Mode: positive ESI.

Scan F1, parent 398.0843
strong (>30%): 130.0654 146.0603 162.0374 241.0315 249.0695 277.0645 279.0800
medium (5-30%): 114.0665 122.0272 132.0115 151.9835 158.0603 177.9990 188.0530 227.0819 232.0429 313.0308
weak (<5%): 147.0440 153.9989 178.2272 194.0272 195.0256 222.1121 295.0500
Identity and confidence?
C16H20N3O5S2+; most likely C16H19N3O5S2 as [M+H]+. No structure assigned. Class: Carboxylic acids and derivatives. (p = 0.97). CE 30.
Candidates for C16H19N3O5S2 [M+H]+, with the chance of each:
- 46% NC(CSSCC(NC(=O)Cc1c[nH]c2ccccc12)C(=O)O)C(=O)O
- 54% something else

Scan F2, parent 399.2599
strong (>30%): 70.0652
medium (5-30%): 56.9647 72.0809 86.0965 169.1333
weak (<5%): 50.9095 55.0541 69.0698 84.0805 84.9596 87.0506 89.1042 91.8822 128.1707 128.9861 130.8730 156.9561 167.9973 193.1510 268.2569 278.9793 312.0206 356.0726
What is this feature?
C19H35N4O5+; most likely C19H34N4O5 as [M+H]+. No structure assigned. (p = 0.95). CE 60.
Candidates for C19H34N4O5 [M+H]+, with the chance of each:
- 18% CCC(C)C(NC(=O)C1CCCN1C(=O)C(NC(=O)C(C)N)C(C)C)C(=O)O
- 4% CC(C)CC(NC(=O)C1CCCN1C(=O)C(NC(=O)C(C)N)C(C)C)C(=O)O (in silico)
- 78% something else

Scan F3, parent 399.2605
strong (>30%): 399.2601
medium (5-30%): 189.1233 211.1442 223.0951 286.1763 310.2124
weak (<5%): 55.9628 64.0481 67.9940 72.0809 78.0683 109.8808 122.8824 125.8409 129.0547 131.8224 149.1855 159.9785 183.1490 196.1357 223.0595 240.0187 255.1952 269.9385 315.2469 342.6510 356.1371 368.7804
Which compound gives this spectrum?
C19H35N4O5+; most likely C19H34N4O5 as [M+H]+. No structure assigned. Class: Polypeptides. (p = 0.96). CE 15.
Candidates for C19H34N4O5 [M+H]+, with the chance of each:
- 18% CCC(C)C(N)C(=O)N1CCCC1C(=O)NCC(=O)NC(C(=O)O)C(C)CC
- 82% something else

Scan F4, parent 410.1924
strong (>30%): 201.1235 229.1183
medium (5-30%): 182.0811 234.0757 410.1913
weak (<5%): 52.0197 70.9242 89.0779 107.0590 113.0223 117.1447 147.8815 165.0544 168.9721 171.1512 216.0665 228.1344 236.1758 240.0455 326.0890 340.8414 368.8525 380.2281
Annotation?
C19H28N3O7+; most likely C19H27N3O7 as [M+H]+. No structure assigned. (p = 0.98). CE 15.
Candidates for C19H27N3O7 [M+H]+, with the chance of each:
- 15% Leu-Asp-Tyr, CC(C)CC(N)C(=O)NC(CC(=O)O)C(=O)NC(Cc1ccc(O)cc1)C(=O)O
- 6% Ile-Asp-Tyr, CCC(C)C(N)C(=O)NC(CC(=O)O)C(=O)NC(Cc1ccc(O)cc1)C(=O)O
- 79% something else

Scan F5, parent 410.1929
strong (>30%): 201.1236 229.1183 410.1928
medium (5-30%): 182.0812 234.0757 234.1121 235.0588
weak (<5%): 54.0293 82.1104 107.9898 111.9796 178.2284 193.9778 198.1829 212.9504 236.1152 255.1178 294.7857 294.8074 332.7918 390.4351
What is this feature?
C19H28N3O7+; most likely C19H27N3O7 as [M+H]+. No structure assigned. (p = 0.97). CE 10.
Candidates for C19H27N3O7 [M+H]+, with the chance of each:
- 15% Leu-Asp-Tyr, CC(C)CC(N)C(=O)NC(CC(=O)O)C(=O)NC(Cc1ccc(O)cc1)C(=O)O
- 6% Ile-Asp-Tyr, CCC(C)C(N)C(=O)NC(CC(=O)O)C(=O)NC(Cc1ccc(O)cc1)C(=O)O
- 79% something else

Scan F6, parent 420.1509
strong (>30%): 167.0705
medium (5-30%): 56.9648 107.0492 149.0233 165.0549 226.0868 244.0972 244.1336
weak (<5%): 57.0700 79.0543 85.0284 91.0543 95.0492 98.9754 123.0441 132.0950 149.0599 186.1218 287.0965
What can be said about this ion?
C17H26NO11+; most likely C17H22O11 as [M+NH4]+. No structure assigned. Class: Organooxygen compounds. (p = 0.96). CE 60.

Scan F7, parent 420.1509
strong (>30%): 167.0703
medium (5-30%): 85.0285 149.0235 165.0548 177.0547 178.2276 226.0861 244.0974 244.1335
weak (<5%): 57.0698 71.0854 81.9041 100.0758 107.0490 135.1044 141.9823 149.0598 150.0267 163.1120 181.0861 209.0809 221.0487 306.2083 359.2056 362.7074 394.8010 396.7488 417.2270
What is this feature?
C17H26NO11+; most likely C17H22O11 as [M+NH4]+. No structure assigned. Class: Organooxygen compounds. (p = 0.97). CE 50.

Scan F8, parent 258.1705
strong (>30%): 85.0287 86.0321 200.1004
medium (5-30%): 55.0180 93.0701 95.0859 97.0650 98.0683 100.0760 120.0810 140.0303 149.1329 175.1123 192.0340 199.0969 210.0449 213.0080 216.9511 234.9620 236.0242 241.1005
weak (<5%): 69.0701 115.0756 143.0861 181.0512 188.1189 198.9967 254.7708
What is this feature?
Lipid: CAR 6:1 (C13H23NO4, [M+H]+). CE 25.

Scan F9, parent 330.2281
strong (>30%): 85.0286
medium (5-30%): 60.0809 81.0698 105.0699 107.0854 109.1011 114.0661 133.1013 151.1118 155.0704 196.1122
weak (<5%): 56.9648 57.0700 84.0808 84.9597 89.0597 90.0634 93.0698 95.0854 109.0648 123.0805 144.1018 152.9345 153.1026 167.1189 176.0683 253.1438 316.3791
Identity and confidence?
Lipid: CAR 10:1;O (C17H31NO5, [M+H]+). CE 40.

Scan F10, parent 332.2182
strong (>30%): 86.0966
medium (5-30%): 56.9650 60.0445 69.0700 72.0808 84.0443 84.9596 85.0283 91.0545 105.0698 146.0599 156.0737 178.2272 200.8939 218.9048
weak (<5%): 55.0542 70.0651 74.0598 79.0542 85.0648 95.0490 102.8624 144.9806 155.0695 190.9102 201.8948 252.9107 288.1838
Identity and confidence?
C15H30N3O5+; most likely C15H29N3O5 as [M+H]+. No structure assigned. (p = 0.96). CE 60.
Candidates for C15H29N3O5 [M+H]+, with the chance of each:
- 13% Marimastat, CNC(=O)C(NC(=O)C(CC(C)C)C(O)C(=O)NO)C(C)(C)C
- 3% Ile-Ile-Ser, CCC(C)C(N)C(=O)NC(C(=O)NC(CO)C(=O)O)C(C)CC
- 84% something else

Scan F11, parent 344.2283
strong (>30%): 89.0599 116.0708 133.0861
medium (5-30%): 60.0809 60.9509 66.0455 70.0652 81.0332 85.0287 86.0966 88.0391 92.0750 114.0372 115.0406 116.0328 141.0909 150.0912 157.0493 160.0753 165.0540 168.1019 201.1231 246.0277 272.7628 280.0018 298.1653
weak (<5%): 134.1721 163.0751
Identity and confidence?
Ion formula C14H34NO8+; adduct and structure open. (p = 1.00). CE 30.

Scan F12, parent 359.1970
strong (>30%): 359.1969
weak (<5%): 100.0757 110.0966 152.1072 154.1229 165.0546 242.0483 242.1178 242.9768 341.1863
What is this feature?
C20H27N2O4+; most likely C20H26N2O4 as [M+H]+. No structure assigned. (p = 0.85). CE 30.

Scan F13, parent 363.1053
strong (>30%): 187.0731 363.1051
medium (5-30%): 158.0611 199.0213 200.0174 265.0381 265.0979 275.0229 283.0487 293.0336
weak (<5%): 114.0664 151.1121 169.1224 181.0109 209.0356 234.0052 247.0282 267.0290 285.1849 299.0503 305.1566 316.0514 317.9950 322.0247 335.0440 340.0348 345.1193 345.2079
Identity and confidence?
C16H20NaO8+; most likely C16H20O8 as [M+Na]+. No structure assigned. (p = 0.97). CE 20.

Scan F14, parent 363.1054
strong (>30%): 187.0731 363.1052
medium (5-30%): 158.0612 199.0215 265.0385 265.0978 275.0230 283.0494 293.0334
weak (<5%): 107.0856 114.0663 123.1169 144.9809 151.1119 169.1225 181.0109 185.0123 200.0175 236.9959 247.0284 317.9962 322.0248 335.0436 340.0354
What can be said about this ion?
C16H20NaO8+; most likely C16H20O8 as [M+Na]+. No structure assigned. (p = 0.98). CE 25.

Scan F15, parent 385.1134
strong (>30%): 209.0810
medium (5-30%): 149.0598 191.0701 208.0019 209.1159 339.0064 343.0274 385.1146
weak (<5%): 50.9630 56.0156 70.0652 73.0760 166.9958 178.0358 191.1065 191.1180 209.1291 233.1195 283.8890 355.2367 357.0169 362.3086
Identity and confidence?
Ion formula C17H21O10+; adduct and structure open. Another ion of the same compound would help confirm this. (p = 0.94). CE 15.

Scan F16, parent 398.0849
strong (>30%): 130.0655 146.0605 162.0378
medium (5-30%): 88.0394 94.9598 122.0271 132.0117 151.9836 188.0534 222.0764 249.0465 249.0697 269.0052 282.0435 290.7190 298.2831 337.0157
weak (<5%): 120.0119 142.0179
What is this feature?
C16H20N3O5S2+; most likely C16H19N3O5S2 as [M+H]+. No structure assigned. Class: Carboxylic acids and derivatives. (p = 0.96). CE 40.
Candidates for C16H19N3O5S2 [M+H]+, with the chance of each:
- 46% NC(CSSCC(NC(=O)Cc1c[nH]c2ccccc12)C(=O)O)C(=O)O
- 54% something else

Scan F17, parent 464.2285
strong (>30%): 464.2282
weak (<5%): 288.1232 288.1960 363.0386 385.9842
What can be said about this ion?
Ion formula C24H34NO8+; adduct and structure open. (p = 0.93). CE 15.

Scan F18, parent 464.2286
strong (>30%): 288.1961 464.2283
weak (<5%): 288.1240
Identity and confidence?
Ion formula C24H34NO8+; adduct and structure open. (p = 0.93). CE 30.

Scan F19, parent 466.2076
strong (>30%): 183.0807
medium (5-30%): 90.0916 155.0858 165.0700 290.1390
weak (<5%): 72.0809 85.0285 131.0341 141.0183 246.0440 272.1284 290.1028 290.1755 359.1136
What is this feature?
Ion formula C23H32NO9+; adduct and structure open. Class: Organooxygen compounds. (p = 0.93). CE 30.

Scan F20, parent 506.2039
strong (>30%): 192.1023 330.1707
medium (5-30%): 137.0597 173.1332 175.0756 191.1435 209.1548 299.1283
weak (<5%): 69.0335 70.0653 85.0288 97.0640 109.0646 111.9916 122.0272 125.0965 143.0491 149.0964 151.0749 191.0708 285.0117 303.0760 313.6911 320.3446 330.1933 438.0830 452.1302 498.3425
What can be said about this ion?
C25H32NO10+; most likely C25H31NO10 as [M+H]+. No structure assigned. Class: Isoquinolines and derivatives. (p = 0.90). CE 40.

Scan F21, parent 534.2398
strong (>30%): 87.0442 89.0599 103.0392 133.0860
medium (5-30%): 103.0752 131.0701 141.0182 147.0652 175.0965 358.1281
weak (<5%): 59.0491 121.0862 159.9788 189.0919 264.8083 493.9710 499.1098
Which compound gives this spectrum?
C20H40NO15+; most likely C20H36O15 as [M+NH4]+. No structure assigned. Class: Organooxygen compounds. (p = 0.92). CE 40.
Candidates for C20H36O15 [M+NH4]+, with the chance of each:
- 15% O=C(COCCOCCOCCOCCOCCOCCO)OC1OC(C(=O)O)C(O)C(O)C1O (in silico)
- 85% something else

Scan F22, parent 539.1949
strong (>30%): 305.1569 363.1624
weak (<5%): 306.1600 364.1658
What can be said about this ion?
C20H36NaO15+; most likely C20H36O15 as [M+Na]+. No structure assigned. Class: Organooxygen compounds. Another ion of the same compound would help confirm this. (p = 0.90). CE 50.

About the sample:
Study organism: Homo sapiens
Project: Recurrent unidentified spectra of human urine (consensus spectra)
